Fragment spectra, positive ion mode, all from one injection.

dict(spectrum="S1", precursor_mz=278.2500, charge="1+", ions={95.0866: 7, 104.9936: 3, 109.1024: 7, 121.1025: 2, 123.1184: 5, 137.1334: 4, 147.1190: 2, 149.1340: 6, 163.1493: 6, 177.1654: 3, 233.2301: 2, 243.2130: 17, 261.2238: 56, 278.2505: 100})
Composition C18H32NO+; not identified further. Confidence 0.99. RT 7.3 min.
Peaks:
95.0866 = C7H11+
109.1024 = C8H13+
121.1025 = C9H13+
123.1184 = C9H15+
137.1334 = C10H17+
147.1190 = C11H15+
149.1340 = C11H17+
163.1493 = C12H19+
177.1654 = C13H21+
243.2130 = C18H27+ loss of H2O + NH3
261.2238 = C18H29O+ loss of NH3
278.2505 = C18H32NO+ precursor

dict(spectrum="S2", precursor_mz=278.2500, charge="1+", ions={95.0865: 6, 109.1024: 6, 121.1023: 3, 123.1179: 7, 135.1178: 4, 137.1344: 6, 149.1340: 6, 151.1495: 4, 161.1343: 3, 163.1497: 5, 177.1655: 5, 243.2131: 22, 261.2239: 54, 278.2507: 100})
Composition C18H32NO+; not identified further. Confidence 0.98. RT 8.6 min.
Peaks:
95.0865 = C7H11+
109.1024 = C8H13+
121.1023 = C9H13+
123.1179 = C9H15+
135.1178 = C10H15+
137.1344 = C10H17+
149.1340 = C11H17+
151.1495 = C11H19+
161.1343 = C12H17+
163.1497 = C12H19+
177.1655 = C13H21+
243.2131 = C18H27+ loss of H2O + NH3
261.2239 = C18H29O+ loss of NH3
278.2507 = C18H32NO+ precursor

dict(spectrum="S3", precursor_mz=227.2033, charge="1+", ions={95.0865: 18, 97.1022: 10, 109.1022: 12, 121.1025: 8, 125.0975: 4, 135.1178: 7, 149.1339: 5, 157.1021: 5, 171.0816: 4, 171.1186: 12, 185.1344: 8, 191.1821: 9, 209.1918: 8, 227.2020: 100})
Composition C14H27O2+; not identified further. Confidence 0.92. RT 9.6 min.
Peaks:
95.0865 = C7H11+
97.1022 = C7H13+
109.1022 = C8H13+
121.1025 = C9H13+
125.0975 = C8H13O+
149.1339 = C11H17+ loss of C3H10O2
191.1821 = C14H23+ loss of 2 H2O
209.1918 = C14H25O+ loss of H2O
227.2020 = C14H27O2+ precursor

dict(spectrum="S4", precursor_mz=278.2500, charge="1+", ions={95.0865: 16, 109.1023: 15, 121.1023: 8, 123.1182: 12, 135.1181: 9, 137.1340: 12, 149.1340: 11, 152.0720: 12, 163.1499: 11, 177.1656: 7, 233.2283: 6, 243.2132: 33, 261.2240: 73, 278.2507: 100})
Composition C18H32NO+; not identified further. Confidence 0.98. RT 11.7 min.
Peaks:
95.0865 = C7H11+
109.1023 = C8H13+
121.1023 = C9H13+
123.1182 = C9H15+
135.1181 = C10H15+
137.1340 = C10H17+
149.1340 = C11H17+
163.1499 = C12H19+
177.1656 = C13H21+
233.2283 = C17H29+ loss of CH3NO
243.2132 = C18H27+ loss of H2O + NH3
261.2240 = C18H29O+ loss of NH3
278.2507 = C18H32NO+ precursor

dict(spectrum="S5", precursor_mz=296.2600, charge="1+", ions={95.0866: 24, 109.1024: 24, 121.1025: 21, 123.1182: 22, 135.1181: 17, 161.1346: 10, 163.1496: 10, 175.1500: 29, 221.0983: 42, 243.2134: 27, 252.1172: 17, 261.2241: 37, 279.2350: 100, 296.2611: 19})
Composition C18H34NO2+; not identified further. Confidence 1.00. RT 12.1 min.
Peaks:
95.0866 = C7H11+
109.1024 = C8H13+
121.1025 = C9H13+
123.1182 = C9H15+
135.1181 = C10H15+
161.1346 = C12H17+
163.1496 = C12H19+
243.2134 = C18H27+ loss of 2 H2O + NH3
261.2241 = C18H29O+ loss of H2O + NH3
279.2350 = C18H31O2+ loss of NH3
296.2611 = C18H34NO2+ precursor

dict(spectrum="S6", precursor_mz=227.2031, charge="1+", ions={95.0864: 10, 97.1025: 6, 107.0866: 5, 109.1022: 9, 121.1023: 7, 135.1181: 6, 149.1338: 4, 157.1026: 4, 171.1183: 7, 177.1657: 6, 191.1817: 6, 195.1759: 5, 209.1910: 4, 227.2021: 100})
Composition C14H27O2+; not identified further. Confidence 0.92. RT 12.6 min.
Peaks:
95.0864 = C7H11+
97.1025 = C7H13+
107.0866 = C8H11+
109.1022 = C8H13+
121.1023 = C9H13+
149.1338 = C11H17+ loss of C3H10O2
177.1657 = C13H21+ loss of CH6O2
191.1817 = C14H23+ loss of 2 H2O
195.1759 = C13H23O+ loss of CH4O
227.2021 = C14H27O2+ precursor

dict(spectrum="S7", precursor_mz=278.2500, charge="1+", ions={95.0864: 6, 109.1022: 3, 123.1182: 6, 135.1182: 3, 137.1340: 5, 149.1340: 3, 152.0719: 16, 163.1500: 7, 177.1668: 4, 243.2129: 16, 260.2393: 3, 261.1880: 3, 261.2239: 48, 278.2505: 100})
Composition C18H32NO+; not identified further. Confidence 0.99. RT 12.7 min.
Peaks:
95.0864 = C7H11+
109.1022 = C8H13+
123.1182 = C9H15+
135.1182 = C10H15+
137.1340 = C10H17+
149.1340 = C11H17+
163.1500 = C12H19+
243.2129 = C18H27+ loss of H2O + NH3
260.2393 = C18H30N+ loss of H2O
261.2239 = C18H29O+ loss of NH3
278.2505 = C18H32NO+ precursor

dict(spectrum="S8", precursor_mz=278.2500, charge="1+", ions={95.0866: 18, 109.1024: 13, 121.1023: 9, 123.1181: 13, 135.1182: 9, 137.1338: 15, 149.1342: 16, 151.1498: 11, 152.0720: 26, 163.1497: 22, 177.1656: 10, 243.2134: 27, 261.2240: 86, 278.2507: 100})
Composition C18H32NO+; not identified further. Confidence 0.98. RT 15.4 min.
Peaks:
95.0866 = C7H11+
109.1024 = C8H13+
121.1023 = C9H13+
123.1181 = C9H15+
135.1182 = C10H15+
137.1338 = C10H17+
149.1342 = C11H17+
151.1498 = C11H19+
163.1497 = C12H19+
177.1656 = C13H21+
243.2134 = C18H27+ loss of H2O + NH3
261.2240 = C18H29O+ loss of NH3
278.2507 = C18H32NO+ precursor

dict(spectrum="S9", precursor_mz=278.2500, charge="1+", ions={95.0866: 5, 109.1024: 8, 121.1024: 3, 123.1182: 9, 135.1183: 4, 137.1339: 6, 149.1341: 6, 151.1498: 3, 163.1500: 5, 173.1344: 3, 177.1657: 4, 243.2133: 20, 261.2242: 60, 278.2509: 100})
Composition C18H32NO+; not identified further. Confidence 0.98. RT 22.6 min.
Peaks:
95.0866 = C7H11+
109.1024 = C8H13+
121.1024 = C9H13+
123.1182 = C9H15+
135.1183 = C10H15+
137.1339 = C10H17+
149.1341 = C11H17+
151.1498 = C11H19+
163.1500 = C12H19+
177.1657 = C13H21+
243.2133 = C18H27+ loss of H2O + NH3
261.2242 = C18H29O+ loss of NH3
278.2509 = C18H32NO+ precursor

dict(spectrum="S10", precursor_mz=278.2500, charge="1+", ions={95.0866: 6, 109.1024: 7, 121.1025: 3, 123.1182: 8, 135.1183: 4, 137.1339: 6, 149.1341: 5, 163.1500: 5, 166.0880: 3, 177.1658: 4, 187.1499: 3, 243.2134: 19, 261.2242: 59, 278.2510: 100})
Composition C18H32NO+; not identified further. Confidence 0.98. RT 23.6 min.
Peaks:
95.0866 = C7H11+
109.1024 = C8H13+
121.1025 = C9H13+
123.1182 = C9H15+
135.1183 = C10H15+
137.1339 = C10H17+
149.1341 = C11H17+
163.1500 = C12H19+
177.1658 = C13H21+
243.2134 = C18H27+ loss of H2O + NH3
261.2242 = C18H29O+ loss of NH3
278.2510 = C18H32NO+ precursor

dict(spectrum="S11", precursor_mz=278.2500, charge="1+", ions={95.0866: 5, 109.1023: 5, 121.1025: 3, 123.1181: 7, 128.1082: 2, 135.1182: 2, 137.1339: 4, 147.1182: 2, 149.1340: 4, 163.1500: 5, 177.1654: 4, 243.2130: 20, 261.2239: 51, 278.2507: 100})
Composition C18H32NO+; not identified further. Confidence 0.99. RT 24.6 min.
Peaks:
95.0866 = C7H11+
109.1023 = C8H13+
121.1025 = C9H13+
123.1181 = C9H15+
128.1082 = C7H14NO+
135.1182 = C10H15+
137.1339 = C10H17+
147.1182 = C11H15+
149.1340 = C11H17+
163.1500 = C12H19+
177.1654 = C13H21+
243.2130 = C18H27+ loss of H2O + NH3
261.2239 = C18H29O+ loss of NH3
278.2507 = C18H32NO+ precursor

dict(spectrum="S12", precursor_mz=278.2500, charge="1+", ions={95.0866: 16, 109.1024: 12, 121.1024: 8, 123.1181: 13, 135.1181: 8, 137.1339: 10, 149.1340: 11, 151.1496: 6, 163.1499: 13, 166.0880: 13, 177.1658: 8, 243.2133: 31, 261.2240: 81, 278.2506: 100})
Composition C18H32NO+; not identified further. Confidence 0.98. RT 26.7 min.
Peaks:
95.0866 = C7H11+
109.1024 = C8H13+
121.1024 = C9H13+
123.1181 = C9H15+
135.1181 = C10H15+
137.1339 = C10H17+
149.1340 = C11H17+
151.1496 = C11H19+
163.1499 = C12H19+
177.1658 = C13H21+
243.2133 = C18H27+ loss of H2O + NH3
261.2240 = C18H29O+ loss of NH3
278.2506 = C18H32NO+ precursor

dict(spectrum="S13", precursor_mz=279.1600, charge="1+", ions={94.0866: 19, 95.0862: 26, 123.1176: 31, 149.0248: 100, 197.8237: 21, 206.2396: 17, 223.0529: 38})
Likely formula C16H22O4 ([M+H]+, ion C16H23O4+). Class: Benzene and substituted derivatives. Confidence 0.95. RT 29.3 min.
Peaks:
95.0862 = C7H11+
123.1176 = C9H15+
149.0248 = C8H5O3+
Ranked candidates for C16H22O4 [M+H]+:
Dibutyl phthalate, CCCCOC(=O)c1ccccc1C(=O)OCCCC 0.29
other 0.71

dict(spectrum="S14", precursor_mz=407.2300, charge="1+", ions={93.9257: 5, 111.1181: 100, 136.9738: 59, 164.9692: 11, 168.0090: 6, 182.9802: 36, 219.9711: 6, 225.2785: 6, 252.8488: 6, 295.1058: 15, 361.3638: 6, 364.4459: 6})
Likely formula C20H38O4S2 ([M+H]+, ion C20H39O4S2+). Confidence 0.94. RT 40.5 min.
Peaks:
111.1181 = C8H15+
136.9738 = C3H5O2S2+
164.9692 = C4H5O3S2+
182.9802 = C4H7O4S2+
295.1058 = C12H23O4S2+
Ranked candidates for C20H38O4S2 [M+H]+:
CCCCC(CC)COC(=O)CSSCC(=O)OCC(CC)CCCC 0.13
CC(C)CCCCCOC(=O)CSSCC(=O)OCCCCCC(C)C 0.12
octyl 2-[(2-octoxy-2-oxoethyl)disulfanyl]acetate, CCCCCCCCOC(=O)CSSCC(=O)OCCCCCCCC 0.06
other 0.69

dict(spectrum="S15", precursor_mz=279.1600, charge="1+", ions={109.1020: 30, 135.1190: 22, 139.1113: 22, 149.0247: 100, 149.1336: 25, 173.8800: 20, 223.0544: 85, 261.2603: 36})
Likely formula C16H22O4 ([M+H]+, ion C16H23O4+). Class: Benzene and substituted derivatives. Confidence 0.94. RT 42.6 min.
Peaks:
109.1020 = C8H13+
135.1190 = C10H15+
149.0247 = C8H5O3+
149.1336 = C11H17+
Ranked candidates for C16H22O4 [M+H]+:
Diisobutyl phthalate, CC(C)COC(=O)c1ccccc1C(=O)OCC(C)C 0.12
Octyl hydrogen phthalate, CCCCCCCCOC(=O)c1ccccc1C(=O)O 0.04
other 0.84

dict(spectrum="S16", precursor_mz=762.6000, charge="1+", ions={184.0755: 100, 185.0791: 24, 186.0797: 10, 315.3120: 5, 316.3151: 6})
Likely formula C42H84NO8P ([M+H]+, ion C42H85NO8P+). Class: Glycerophospholipids. Confidence 1.00. RT 65.3 min.
Peaks:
184.0755 = C5H15NO4P+

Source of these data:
Organism: Mus musculus
MS platform: LTQ Orbitrap Velos
Preparation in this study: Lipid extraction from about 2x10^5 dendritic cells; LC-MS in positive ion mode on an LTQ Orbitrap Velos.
Material: dendritic cells
Method: lipidomics, positive mode, LTQ Orbitrap Velos
Time: 8 h
Treatment: West Nile virus wild type (WNV-NY)
Data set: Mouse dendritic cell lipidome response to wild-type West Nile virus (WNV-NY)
